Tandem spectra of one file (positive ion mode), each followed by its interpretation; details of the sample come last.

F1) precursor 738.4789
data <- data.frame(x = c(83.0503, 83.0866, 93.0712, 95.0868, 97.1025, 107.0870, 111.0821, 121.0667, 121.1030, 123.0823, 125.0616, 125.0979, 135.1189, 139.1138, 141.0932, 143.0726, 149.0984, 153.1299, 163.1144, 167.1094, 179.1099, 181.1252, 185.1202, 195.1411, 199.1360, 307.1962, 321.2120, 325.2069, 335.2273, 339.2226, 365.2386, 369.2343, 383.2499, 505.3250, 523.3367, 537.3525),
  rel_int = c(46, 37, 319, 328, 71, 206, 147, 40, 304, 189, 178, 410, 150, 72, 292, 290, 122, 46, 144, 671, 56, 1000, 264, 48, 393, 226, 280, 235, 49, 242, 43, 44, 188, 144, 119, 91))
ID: Not annotated. Eluted at 11.8 min.

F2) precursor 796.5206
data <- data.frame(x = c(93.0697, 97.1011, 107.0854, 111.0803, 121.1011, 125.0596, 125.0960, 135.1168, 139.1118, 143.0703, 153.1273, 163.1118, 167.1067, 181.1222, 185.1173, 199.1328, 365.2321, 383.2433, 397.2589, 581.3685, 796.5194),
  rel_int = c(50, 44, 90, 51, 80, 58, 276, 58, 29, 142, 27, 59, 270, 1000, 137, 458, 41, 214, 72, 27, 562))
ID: Level 2: Trinactin | C43H70O12 | [M+NH4]+ | CCC1CC2CCC(O2)C(C)C(=O)OC(CC)CC2CCC(O2)C(C)C(=O)OC(CC)CC2CCC(O2)C(C)C(=O)OC(C)CC2CCC(O2)C(C)C(=O)O1. Eluted at 11.8 min.
Peak formulas, by exact mass: 796.5194 precursor | 397.2589 C22H37O6+ | 383.2433 C21H35O6+ | 365.2321 C21H33O5+ | 199.1328 C11H19O3+ | 185.1173 C10H17O3+ | 181.1222 C11H17O2+ | 167.1067 C10H15O2+ | 163.1118 C11H15O+ | 153.1273 C10H17O+ | 143.0703 C7H11O3+ | 135.1168 C10H15+ | 125.0960 C8H13O+ | 121.1011 C9H13+ | 111.0803 C7H11O+ | 107.0854 C8H11+ | 93.0697 C7H9+

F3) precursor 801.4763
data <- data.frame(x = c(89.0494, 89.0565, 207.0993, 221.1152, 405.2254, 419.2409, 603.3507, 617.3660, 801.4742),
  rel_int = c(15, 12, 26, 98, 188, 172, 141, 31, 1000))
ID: C43H70O12, seen as [M+Na]+. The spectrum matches Trinactin, CCC1CC2CCC(O2)C(C)C(=O)OC(CC)CC2CCC(O2)C(C)C(=O)OC(CC)CC2CCC(O2)C(C)C(=O)OC(C)CC2CCC(O2)C(C)C(=O)O1 (MSI level 2). Eluted at 11.8 min.
Peak formulas, by exact mass: 801.4742 precursor | 221.1152 C11H18NaO3+ | 207.0993 C10H16NaO3+

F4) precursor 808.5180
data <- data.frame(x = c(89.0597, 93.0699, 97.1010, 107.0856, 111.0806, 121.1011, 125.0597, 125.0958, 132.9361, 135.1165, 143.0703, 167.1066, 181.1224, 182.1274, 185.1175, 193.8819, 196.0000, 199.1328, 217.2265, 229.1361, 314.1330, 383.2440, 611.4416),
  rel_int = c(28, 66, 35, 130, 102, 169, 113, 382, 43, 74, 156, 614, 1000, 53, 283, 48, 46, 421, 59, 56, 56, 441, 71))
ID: Level 3: related to the [M+NH4]+ ion of Dinactin, CCC1CC2CCC(O2)C(C)C(=O)OC(C)CC2CCC(O2)C(C)C(=O)OC(CC)CC2CCC(O2)C(C)C(=O)OC(C)CC2CCC(O2)C(C)C(=O)O1, with +C2H2 (+26.0157 Da). That gives C44H70O12 ([M+NH4]+). Most simply C2H2 more (two carbons and a double bond), position undetermined. The formula is firmer than the structure. Eluted at 11.8 min.
Peak formulas, by exact mass: 383.2440 C21H35O6+ | 199.1328 C11H19O3+ | 185.1175 C10H17O3+ | 181.1224 C11H17O2+ | 167.1066 C10H15O2+ | 143.0703 C7H11O3+ | 125.0958 C8H13O+ | 125.0597 C7H9O2+ | 121.1011 C9H13+ | 111.0806 C7H11O+ | 107.0856 C8H11+ | 97.1010 C7H13+ | 93.0699 C7H9+

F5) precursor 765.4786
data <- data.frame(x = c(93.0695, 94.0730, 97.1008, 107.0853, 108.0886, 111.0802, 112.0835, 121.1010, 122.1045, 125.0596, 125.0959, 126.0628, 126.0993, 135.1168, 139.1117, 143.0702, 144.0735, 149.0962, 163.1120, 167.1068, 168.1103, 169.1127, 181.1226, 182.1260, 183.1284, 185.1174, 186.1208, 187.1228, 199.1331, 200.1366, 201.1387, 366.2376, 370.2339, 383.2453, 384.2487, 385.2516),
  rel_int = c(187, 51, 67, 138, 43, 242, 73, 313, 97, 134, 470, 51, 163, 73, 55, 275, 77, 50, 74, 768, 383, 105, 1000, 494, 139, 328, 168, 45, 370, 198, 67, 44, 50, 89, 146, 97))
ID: The ion is C42H69O12+. Eluted at 11.9 min.
Peak formulas, by exact mass: 385.2516 C28H33O+ | 199.1331 C11H19O3+ | 185.1174 C10H17O3+ | 181.1226 C11H17O2+ | 167.1068 C10H15O2+ | 163.1120 C11H15O+ | 149.0962 C10H13O+ | 143.0702 C7H11O3+ | 139.1117 C9H15O+ | 135.1168 C10H15+ | 125.0959 C8H13O+ | 125.0596 C7H9O2+ | 121.1010 C9H13+ | 111.0802 C7H11O+ | 107.0853 C8H11+ | 97.1008 C7H13+ | 93.0695 C7H9+

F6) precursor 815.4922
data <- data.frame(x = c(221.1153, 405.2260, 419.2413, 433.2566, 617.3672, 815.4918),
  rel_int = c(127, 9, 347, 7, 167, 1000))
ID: The ion is C44H72NaO12+. Eluted at 11.9 min.
Peak formulas, by exact mass: 815.4918 precursor | 221.1153 C11H18NaO3+

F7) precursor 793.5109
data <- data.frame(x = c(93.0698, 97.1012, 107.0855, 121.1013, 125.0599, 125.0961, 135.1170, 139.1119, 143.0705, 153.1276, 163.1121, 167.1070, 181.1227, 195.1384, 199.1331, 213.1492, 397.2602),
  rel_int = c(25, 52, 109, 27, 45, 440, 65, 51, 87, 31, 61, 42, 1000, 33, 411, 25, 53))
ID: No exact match. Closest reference: Dinactin, CCC1CC2CCC(O2)C(C)C(=O)OC(C)CC2CCC(O2)C(C)C(=O)OC(CC)CC2CCC(O2)C(C)C(=O)OC(C)CC2CCC(O2)C(C)C(=O)O1 ([M+H]+ 765.4784), shifted by +28.0313 (+C2H4). Ion C44H73O12+, neutral C44H72O12. Treat the relationship as a lead only. Eluted at 11.9 min.
Peak formulas, by exact mass: 213.1492 C12H21O3+ | 199.1331 C11H19O3+ | 195.1384 C12H19O2+ | 181.1227 C11H17O2+ | 167.1070 C10H15O2+ | 163.1121 C11H15O+ | 153.1276 C10H17O+ | 143.0705 C7H11O3+ | 139.1119 C9H15O+ | 135.1170 C10H15+ | 125.0961 C8H13O+ | 125.0599 C7H9O2+ | 121.1013 C9H13+ | 107.0855 C8H11+ | 97.1012 C7H13+ | 93.0698 C7H9+

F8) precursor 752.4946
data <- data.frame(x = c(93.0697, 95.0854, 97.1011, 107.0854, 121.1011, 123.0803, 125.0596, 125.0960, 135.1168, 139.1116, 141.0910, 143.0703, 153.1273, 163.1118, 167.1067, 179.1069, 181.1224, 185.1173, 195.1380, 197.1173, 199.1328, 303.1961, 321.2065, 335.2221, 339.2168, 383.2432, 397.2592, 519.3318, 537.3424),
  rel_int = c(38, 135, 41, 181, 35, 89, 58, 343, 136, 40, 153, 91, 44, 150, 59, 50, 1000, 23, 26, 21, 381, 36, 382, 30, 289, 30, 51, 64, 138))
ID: Likely formula C41H66O11 ([M+NH4]+, ion C41H70NO11+). Eluted at 12.0 min.
Peak formulas, by exact mass: 537.3424 C30H49O8+ | 519.3318 C30H47O7+ | 397.2592 C22H37O6+ | 339.2168 C19H31O5+ | 321.2065 C19H29O4+ | 199.1328 C11H19O3+ | 181.1224 C11H17O2+ | 179.1069 C11H15O2+ | 167.1067 C10H15O2+ | 163.1118 C11H15O+ | 153.1273 C10H17O+ | 143.0703 C7H11O3+ | 141.0910 C8H13O2+ | 139.1116 C9H15O+ | 135.1168 C10H15+ | 125.0960 C8H13O+ | 125.0596 C7H9O2+ | 123.0803 C8H11O+ | 107.0854 C8H11+ | 97.1011 C7H13+ | 95.0854 C7H11+

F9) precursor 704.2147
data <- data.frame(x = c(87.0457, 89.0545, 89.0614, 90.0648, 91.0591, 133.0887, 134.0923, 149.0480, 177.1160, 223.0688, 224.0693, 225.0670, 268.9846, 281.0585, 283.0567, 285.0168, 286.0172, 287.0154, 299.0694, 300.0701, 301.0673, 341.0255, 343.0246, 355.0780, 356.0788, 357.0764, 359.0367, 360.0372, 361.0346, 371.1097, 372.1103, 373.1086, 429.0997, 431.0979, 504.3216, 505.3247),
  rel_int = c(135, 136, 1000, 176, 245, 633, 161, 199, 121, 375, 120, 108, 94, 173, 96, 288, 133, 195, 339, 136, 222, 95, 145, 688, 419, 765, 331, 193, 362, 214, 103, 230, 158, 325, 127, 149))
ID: No confident match or formula. Eluted at 12.1 min.

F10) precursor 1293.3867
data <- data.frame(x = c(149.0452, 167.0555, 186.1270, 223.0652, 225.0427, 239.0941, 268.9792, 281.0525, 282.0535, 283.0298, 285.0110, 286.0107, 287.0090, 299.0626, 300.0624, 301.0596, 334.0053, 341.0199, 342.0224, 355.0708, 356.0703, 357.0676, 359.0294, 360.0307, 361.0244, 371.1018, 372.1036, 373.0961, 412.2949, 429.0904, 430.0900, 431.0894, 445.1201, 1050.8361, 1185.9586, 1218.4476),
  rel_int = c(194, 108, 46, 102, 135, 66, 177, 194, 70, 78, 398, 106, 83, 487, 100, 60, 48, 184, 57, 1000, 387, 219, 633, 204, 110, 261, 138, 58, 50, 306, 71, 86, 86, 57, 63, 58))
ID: No annotation. Eluted at 12.3 min.

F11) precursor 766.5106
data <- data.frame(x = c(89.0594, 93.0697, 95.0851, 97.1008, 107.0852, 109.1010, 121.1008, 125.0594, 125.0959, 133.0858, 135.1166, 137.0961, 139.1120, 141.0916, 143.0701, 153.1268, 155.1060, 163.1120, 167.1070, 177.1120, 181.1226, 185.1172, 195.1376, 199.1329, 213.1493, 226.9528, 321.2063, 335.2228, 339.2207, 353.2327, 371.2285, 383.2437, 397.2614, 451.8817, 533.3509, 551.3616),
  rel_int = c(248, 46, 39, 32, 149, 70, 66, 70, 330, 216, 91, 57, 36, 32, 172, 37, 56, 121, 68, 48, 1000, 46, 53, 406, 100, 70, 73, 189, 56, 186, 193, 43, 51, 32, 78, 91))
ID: Likely formula C42H68O11 ([M+NH4]+, ion C42H72NO11+). Class: Macrolides and analogues. Eluted at 12.3 min.
Peak formulas, by exact mass: 383.2437 C21H35O6+ | 371.2285 C16H35O9+ | 353.2327 C20H33O5+ | 335.2228 C20H31O4+ | 321.2063 C19H29O4+ | 213.1493 C12H21O3+ | 199.1329 C11H19O3+ | 195.1376 C12H19O2+ | 185.1172 C10H17O3+ | 181.1226 C11H17O2+ | 167.1070 C10H15O2+ | 163.1120 C11H15O+ | 155.1060 C9H15O2+ | 143.0701 C7H11O3+ | 137.0961 C9H13O+ | 135.1166 C10H15+ | 125.0959 C8H13O+ | 125.0594 C7H9O2+ | 121.1008 C9H13+ | 109.1010 C8H13+ | 107.0852 C8H11+ | 93.0697 C7H9+

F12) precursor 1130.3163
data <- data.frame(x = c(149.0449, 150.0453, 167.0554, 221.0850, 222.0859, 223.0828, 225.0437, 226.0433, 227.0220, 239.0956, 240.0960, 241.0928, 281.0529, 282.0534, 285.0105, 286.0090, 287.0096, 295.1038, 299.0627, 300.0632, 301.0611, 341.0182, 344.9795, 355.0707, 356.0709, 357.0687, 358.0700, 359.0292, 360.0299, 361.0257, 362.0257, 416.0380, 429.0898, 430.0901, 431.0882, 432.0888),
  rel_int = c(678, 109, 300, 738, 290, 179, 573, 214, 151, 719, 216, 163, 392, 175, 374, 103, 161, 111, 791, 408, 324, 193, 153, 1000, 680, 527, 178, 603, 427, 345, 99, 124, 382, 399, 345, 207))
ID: Unknown. Eluted at 12.7 min.

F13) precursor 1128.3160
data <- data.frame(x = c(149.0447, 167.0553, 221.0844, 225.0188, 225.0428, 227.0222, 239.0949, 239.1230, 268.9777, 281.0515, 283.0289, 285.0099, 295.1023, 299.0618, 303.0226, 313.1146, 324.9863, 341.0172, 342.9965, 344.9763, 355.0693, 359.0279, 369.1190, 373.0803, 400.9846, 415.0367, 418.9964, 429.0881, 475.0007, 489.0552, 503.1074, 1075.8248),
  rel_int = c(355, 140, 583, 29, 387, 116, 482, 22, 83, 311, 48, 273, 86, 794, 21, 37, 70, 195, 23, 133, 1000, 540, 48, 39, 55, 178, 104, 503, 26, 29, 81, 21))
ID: Not annotated. Eluted at 12.7 min.

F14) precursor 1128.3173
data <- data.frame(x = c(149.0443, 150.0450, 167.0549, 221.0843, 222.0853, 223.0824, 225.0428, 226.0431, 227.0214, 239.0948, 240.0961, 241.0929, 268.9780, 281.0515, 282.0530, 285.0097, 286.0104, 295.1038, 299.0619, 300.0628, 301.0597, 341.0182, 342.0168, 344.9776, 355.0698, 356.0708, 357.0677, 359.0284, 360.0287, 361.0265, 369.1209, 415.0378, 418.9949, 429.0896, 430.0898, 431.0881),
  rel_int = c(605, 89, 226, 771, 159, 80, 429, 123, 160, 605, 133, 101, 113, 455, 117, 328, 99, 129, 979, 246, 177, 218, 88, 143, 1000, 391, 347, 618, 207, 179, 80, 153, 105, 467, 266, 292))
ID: No confident match or formula. Eluted at 13.0 min.

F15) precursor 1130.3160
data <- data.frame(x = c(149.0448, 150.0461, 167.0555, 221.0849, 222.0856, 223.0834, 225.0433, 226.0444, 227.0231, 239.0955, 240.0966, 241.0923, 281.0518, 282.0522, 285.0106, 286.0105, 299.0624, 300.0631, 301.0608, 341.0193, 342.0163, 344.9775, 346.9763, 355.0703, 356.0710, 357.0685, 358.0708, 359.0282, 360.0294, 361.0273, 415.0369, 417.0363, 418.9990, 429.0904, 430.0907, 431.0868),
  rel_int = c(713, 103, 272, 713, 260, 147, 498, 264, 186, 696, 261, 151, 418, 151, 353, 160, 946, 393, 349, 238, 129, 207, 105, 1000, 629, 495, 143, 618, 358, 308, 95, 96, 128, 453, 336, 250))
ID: No confident match or formula. Eluted at 13.0 min.

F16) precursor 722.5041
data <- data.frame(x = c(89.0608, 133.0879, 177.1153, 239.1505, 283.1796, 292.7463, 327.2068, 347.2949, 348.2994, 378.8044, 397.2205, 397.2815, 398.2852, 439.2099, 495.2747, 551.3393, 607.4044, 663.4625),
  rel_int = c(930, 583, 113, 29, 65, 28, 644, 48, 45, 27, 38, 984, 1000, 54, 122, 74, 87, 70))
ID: Not annotated. Eluted at 13.1 min.

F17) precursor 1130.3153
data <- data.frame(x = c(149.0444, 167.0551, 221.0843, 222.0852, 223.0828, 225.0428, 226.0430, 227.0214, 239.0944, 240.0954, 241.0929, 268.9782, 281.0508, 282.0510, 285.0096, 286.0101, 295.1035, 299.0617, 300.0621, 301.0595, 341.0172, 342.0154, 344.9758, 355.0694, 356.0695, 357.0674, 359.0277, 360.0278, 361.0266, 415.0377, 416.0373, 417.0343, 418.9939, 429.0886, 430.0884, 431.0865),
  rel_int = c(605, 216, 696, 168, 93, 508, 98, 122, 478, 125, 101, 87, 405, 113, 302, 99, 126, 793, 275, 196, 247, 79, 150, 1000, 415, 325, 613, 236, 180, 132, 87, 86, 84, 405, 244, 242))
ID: Unknown. Eluted at 13.2 min.

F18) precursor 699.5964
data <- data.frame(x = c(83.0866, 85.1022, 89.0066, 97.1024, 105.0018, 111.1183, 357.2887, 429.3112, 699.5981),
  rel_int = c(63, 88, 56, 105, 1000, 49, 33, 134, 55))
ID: Unknown. Eluted at 13.2 min.

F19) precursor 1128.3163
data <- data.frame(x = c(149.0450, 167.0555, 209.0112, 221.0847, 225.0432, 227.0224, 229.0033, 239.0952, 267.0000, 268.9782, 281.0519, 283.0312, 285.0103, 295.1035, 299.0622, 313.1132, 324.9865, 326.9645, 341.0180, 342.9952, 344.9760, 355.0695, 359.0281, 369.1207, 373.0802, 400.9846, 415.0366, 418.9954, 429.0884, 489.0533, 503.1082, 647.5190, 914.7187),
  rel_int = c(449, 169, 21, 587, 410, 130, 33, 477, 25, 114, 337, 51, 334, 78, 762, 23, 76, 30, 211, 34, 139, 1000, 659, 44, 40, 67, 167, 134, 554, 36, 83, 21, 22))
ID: Unknown. Eluted at 13.5 min.

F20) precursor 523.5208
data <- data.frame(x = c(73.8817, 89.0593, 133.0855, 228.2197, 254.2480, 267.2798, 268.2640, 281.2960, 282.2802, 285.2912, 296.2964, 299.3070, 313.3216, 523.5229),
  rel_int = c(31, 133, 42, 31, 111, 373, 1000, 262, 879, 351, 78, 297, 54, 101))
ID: Likely formula C33H66N2O2 ([M+H]+, ion C33H67N2O2+). Class: Fatty Acyls. Eluted at 13.6 min.
Peak formulas, by exact mass: 523.5229 precursor | 313.3216 C19H41N2O+ | 281.2960 C18H37N2+ | 268.2640 C17H34NO+ | 267.2798 C17H35N2+ | 254.2480 C16H32NO+
Candidates for C33H66N2O2 [M+H]+, with the chance of each: N-[(hexadecanoylamino)methyl]hexadecanamide, CCCCCCCCCCCCCCCC(=O)NCNC(=O)CCCCCCCCCCCCCCC, p=11% | CCCCCCCCCCCCCCCC(=O)NCCNC(=O)CCCCCCCCCCCCCC (in silico), p=7% | N-[3-(pentadecanoylamino)propyl]pentadecanamide, CCCCCCCCCCCCCCC(=O)NCCCNC(=O)CCCCCCCCCCCCCC, p=4% | not listed, p=78%

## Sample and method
Source: Amycolatopsis japonicum
Acquired on: Orbitrap ID-X
Preparation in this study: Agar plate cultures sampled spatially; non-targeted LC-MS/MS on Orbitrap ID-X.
Setting: agar plate
Dataset: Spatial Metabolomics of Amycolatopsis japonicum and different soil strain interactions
Tags: Amycolatopsis japonicum, Soil bacteria, Metabolic interaction
Accession: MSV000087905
